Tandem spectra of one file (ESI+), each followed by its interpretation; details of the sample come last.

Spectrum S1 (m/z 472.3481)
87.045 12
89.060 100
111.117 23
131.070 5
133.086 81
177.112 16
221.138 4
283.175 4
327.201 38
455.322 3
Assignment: C22H50NO9+; most likely C22H46O9 as [M+NH4]+. No structure assigned. RT 7.1 min.
Peaks: 87.045: C4H7O2+; 89.060: C4H9O2+; 111.117: C8H15+; 131.070: C6H11O3+; 133.086: C6H13O3+; 177.112: C8H17O4+; 221.138: C10H21O5+; 327.201: C14H31O8+
Candidates for C22H46O9 [M+NH4]+, with the chance of each: CCCCCCC(O)COCCOCCOCCOCCOCCOCCOCCO (8%); OCCCCCCCCOCCOCCOCCOCCOCCOCCOCCO (in silico) (3%); not listed (89%)

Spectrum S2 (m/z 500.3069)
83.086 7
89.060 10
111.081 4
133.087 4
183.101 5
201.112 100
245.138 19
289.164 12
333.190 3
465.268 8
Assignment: C22H46NO11+; most likely C22H42O11 as [M+NH4]+. No structure assigned. RT 5.9 min.
Peaks: 83.086: C6H11+; 89.060: C4H9O2+; 133.087: C6H13O3+; 183.101: C10H15O3+; 201.112: C10H17O4+; 245.138: C12H21O5+

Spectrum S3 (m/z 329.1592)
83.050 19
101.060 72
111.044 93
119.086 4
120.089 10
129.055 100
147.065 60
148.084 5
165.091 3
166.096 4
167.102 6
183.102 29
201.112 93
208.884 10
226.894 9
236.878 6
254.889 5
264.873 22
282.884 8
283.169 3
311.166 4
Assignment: Composition C16H25O7+; not identified further. RT 6.5 min.
Peaks: 83.050: C5H7O+; 101.060: C5H9O2+; 111.044: C6H7O2+; 129.055: C6H9O3+; 147.065: C6H11O4+; 183.102: C10H15O3+; 201.112: C10H17O4+
Candidates for C16H26O8 [M+H-H2O]+, with the chance of each: 6-[4-(5-carboxypentanoyloxy)butoxy]-6-oxohexanoic acid, O=C(O)CCCCC(=O)OCCCCOC(=O)CCCCC(=O)O (31%); 6-[3-(5-carboxypentanoyloxy)butoxy]-6-oxohexanoic acid, CC(CCOC(=O)CCCCC(=O)O)OC(=O)CCCCC(=O)O (12%); CC(COC(=O)CCCCC(=O)O)COC(=O)CCCCC(=O)O (12%); not listed (45%)

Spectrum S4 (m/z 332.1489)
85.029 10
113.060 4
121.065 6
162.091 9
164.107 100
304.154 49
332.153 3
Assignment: Composition C18H22NO5+; not identified further. RT 7.0 min.
Peaks: 85.029: C4H5O2+; 113.060: C6H9O2+; 121.065: C8H9O+; 162.091: C10H12NO+; 164.107: C10H14NO+; 304.154: C17H22NO4+; 332.153: precursor

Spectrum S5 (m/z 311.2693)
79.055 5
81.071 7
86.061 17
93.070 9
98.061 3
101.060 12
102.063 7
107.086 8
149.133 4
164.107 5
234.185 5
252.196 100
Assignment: Composition C18H35N2O2+; not identified further. RT 6.1 min.
Peaks: 79.055: C6H7+; 81.071: C6H9+; 86.061: C4H8NO+; 93.070: C7H9+; 101.060: C5H9O2+; 107.086: C8H11+; 164.107: C10H14NO+; 234.185: C15H24NO+; 252.196: C15H26NO2+

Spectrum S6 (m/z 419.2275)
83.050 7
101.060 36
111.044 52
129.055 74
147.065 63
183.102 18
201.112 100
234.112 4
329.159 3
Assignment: Formula C20H34O9, ion [M+H]+. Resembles (AA-BD)2 linear (O=C(O)CCCCC(=O)OCCCCOC(=O)CCCCC(=O)OCCCCO) but not peak for peak; possibly an isomer. RT 7.3 min.
Peaks: 83.050: C5H7O+; 101.060: C5H9O2+; 111.044: C6H7O2+; 129.055: C6H9O3+; 147.065: C6H11O4+; 183.102: C10H15O3+; 201.112: C10H17O4+

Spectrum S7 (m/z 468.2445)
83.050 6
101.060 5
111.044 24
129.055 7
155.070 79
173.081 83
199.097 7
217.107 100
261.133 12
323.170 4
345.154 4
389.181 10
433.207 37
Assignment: C20H38NO11+; most likely C20H34O11 as [M+NH4]+. No structure assigned. Class: Carboxylic acids and derivatives. RT 5.9 min.
Peaks: 83.050: C5H7O+; 101.060: C5H9O2+; 111.044: C6H7O2+; 129.055: C6H9O3+; 155.070: C8H11O3+; 173.081: C8H13O4+; 199.097: C10H15O4+; 217.107: C10H17O5+; 261.133: C12H21O6+; 389.181: C18H29O9+; 433.207: C20H33O10+
Candidates for C20H34O11 [M+NH4]+, with the chance of each: O=C(O)CCCCC(=O)OCCOCCOCCOCCOC(=O)CCCCC(=O)O (7%); O=C(CCCCC(=O)OCCOCCOC(=O)CCCCC(=O)OCCO)OCCO (in silico) (5%); not listed (88%)

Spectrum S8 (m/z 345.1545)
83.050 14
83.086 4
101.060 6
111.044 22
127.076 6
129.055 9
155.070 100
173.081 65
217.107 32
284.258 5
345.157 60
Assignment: Composition C16H25O8+; not identified further. RT 7.4 min.
Peaks: 83.050: C5H7O+; 83.086: C6H11+; 101.060: C5H9O2+; 111.044: C6H7O2+; 127.076: C7H11O2+; 129.055: C6H9O3+; 155.070: C8H11O3+; 173.081: C8H13O4+; 217.107: C10H17O5+; 345.157: precursor

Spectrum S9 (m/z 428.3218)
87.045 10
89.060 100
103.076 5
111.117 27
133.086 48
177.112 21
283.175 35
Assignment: C20H46NO8+; most likely C20H42O8 as [M+NH4]+. No structure assigned. RT 7.3 min.
Peaks: 87.045: C4H7O2+; 89.060: C4H9O2+; 103.076: C5H11O2+; 111.117: C8H15+; 133.086: C6H13O3+; 177.112: C8H17O4+; 283.175: C12H27O7+
Candidates for C20H42O8 [M+NH4]+, with the chance of each: OCCCCCCCCOCCOCCOCCOCCOCCOCCO (13%); CCCCCCC(O)COCCOCCOCCOCCOCCOCCO (10%); not listed (77%)

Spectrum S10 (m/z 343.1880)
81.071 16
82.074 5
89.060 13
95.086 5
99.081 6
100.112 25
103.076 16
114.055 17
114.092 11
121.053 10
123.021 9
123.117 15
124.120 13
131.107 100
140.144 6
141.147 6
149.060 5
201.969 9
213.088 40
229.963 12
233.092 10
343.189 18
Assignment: Composition C19H28NaO4+; not identified further. Another ion of the same compound would help confirm this. RT 6.4 min.
Peaks: 81.071: C6H9+; 95.086: C7H11+; 99.081: C6H11O+; 103.076: C5H11O2+; 123.117: C9H15+; 131.107: C7H15O2+; 149.060: C9H9O2+; 213.088: C12H14NaO2+; 343.189: precursor

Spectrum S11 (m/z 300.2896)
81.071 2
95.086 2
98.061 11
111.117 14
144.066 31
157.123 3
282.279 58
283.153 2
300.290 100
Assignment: Composition C18H38NO2+; not identified further. May be an in-source fragment. RT 6.8 min.
Peaks: 95.086: C7H11+; 98.061: C5H8NO+; 111.117: C8H15+; 157.123: C9H17O2+; 282.279: C18H36NO+; 300.290: precursor

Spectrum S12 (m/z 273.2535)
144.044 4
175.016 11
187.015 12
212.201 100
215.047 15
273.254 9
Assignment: Composition C15H33N2O2+; not identified further. RT 7.3 min.
Peaks: 212.201: C13H26NO+; 273.254: precursor

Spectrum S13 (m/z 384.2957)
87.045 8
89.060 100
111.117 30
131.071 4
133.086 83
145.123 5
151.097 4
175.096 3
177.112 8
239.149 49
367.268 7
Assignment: C18H42NO7+; most likely C18H38O7 as [M+NH4]+. No structure assigned. RT 7.1 min.
Peaks: 87.045: C4H7O2+; 89.060: C4H9O2+; 111.117: C8H15+; 131.071: C6H11O3+; 133.086: C6H13O3+; 145.123: C8H17O2+; 177.112: C8H17O4+; 239.149: C10H23O6+
Candidates for C18H38O7 [M+NH4]+, with the chance of each: OCCCCCCCCOCCOCCOCCOCCOCCO (13%); CCCCCCC(O)COCCOCCOCCOCCOCCO (8%); not listed (79%)

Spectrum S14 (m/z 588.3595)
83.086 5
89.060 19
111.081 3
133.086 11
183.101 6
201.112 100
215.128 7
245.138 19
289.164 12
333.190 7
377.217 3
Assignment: C26H54NO13+; most likely C26H50O13 as [M+NH4]+. No structure assigned. Class: Fatty Acyls. RT 6.1 min.
Peaks: 83.086: C6H11+; 89.060: C4H9O2+; 133.086: C6H13O3+; 201.112: C10H17O4+; 215.128: C11H19O4+
Candidates for C26H50O13 [M+NH4]+, with the chance of each: O=C(CCCCCCC(=O)OCCOCCOCCOCCOCCO)OCCOCCOCCOCCO (in silico) (19%); not listed (81%)

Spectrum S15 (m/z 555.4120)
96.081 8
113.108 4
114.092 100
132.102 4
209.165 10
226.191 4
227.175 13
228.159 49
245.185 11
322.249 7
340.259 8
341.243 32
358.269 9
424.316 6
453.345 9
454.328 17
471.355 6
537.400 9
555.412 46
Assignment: C29H55N4O6+; most likely C29H54N4O6 as [M+H]+. No structure assigned. RT 6.0 min.
Peaks: 96.081: C6H10N+; 114.092: C6H12NO+; 132.102: C6H14NO2+; 209.165: C12H21N2O+; 227.175: C12H23N2O2+; 228.159: C12H22NO3+; 322.249: C18H32N3O2+; 340.259: C18H34N3O3+; 341.243: C18H33N2O4+; 453.345: C24H45N4O4+; 454.328: C24H44N3O5+; 471.355: C24H47N4O5+; 555.412: precursor
Candidates for C29H54N4O6 [M+H]+, with the chance of each: CCCCC(=O)NCCCCCC(=O)NCCCCCC(=O)NCCCCCC(=O)NCCCCCC(=O)O (in silico) (16%); not listed (84%)

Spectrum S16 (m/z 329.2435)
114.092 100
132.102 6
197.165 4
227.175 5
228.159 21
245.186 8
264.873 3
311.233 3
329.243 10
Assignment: C17H33N2O4+; most likely C17H32N2O4 as [M+H]+. No structure assigned. Class: Fatty Acyls. RT 5.5 min.
Peaks: 114.092: C6H12NO+; 132.102: C6H14NO2+; 227.175: C12H23N2O2+; 228.159: C12H22NO3+; 245.186: C12H25N2O3+; 329.243: precursor
Candidates for C17H32N2O4 [M+H]+, with the chance of each: CCCCC(=O)NCCCCCC(=O)NCCCCCC(=O)O (in silico) (10%); CC(C)CC(=O)NCCCCCC(=O)NCCCCCC(=O)O (in silico) (5%); not listed (85%)

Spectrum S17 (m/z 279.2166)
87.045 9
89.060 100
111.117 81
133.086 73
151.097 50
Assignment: C14H31O5+; most likely C14H30O5 as [M+H]+. No structure assigned. Class: Organooxygen compounds. RT 6.6 min.
Peaks: 87.045: C4H7O2+; 89.060: C4H9O2+; 111.117: C8H15+; 133.086: C6H13O3+; 151.097: C6H15O4+
Candidates for C14H30O5 [M+H]+, with the chance of each: 8-[2-[2-(2-hydroxyethoxy)ethoxy]ethoxy]octan-1-ol, OCCCCCCCCOCCOCCOCCO (7%); 1-[2-[2-(2-hydroxyethoxy)ethoxy]ethoxy]octan-2-ol, CCCCCCC(O)COCCOCCOCCO (3%); not listed (90%)

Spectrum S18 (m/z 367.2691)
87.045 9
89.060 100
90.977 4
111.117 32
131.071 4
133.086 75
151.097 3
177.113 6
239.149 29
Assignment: C18H39O7+; most likely C18H38O7 as [M+H]+. No structure assigned. Class: Organooxygen compounds. RT 6.9 min.
Peaks: 87.045: C4H7O2+; 89.060: C4H9O2+; 111.117: C8H15+; 133.086: C6H13O3+; 177.113: C8H17O4+; 239.149: C10H23O6+
Candidates for C18H38O7 [M+H]+, with the chance of each: CCCCCCC(O)COCCOCCOCCOCCOCCO (18%); OCCCCCCCCOCCOCCOCCOCCOCCO (11%); not listed (71%)

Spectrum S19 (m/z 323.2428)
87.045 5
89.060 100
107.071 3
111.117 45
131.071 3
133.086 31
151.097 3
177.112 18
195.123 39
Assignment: C16H35O6+; most likely C16H34O6 as [M+H]+. No structure assigned. RT 6.8 min.
Peaks: 87.045: C4H7O2+; 89.060: C4H9O2+; 111.117: C8H15+; 133.086: C6H13O3+; 177.112: C8H17O4+; 195.123: C8H19O5+

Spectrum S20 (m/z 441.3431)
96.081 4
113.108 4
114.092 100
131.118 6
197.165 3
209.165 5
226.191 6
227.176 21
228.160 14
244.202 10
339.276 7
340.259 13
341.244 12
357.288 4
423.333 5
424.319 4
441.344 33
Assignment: Ion formula probably C23H45N4O4+. RT 5.2 min.
Peaks: 96.081: C6H10N+; 114.092: C6H12NO+; 131.118: C6H15N2O+; 209.165: C12H21N2O+; 226.191: C12H24N3O+; 227.176: C12H23N2O2+; 228.160: C12H22NO3+; 244.202: C12H26N3O2+; 339.276: C18H35N4O2+; 341.244: C18H33N2O4+; 423.333: C23H43N4O3+; 424.319: C23H42N3O4+; 441.344: precursor

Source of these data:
Source given for the study: environmental samples
MS platform: Q Exactive
Preparation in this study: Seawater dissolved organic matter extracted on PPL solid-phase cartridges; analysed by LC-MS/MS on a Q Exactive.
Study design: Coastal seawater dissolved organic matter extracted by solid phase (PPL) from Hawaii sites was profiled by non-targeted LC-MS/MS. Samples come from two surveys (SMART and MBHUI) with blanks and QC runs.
Sample metadata: material: seawater dissolved organic matter (PPL extract); extract: PPL solid phase extraction; setting: coastal survey (MBHUI)
Project: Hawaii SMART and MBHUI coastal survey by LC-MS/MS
Tags: DOM, Hawaii, Non-targeted LC-MS/MS
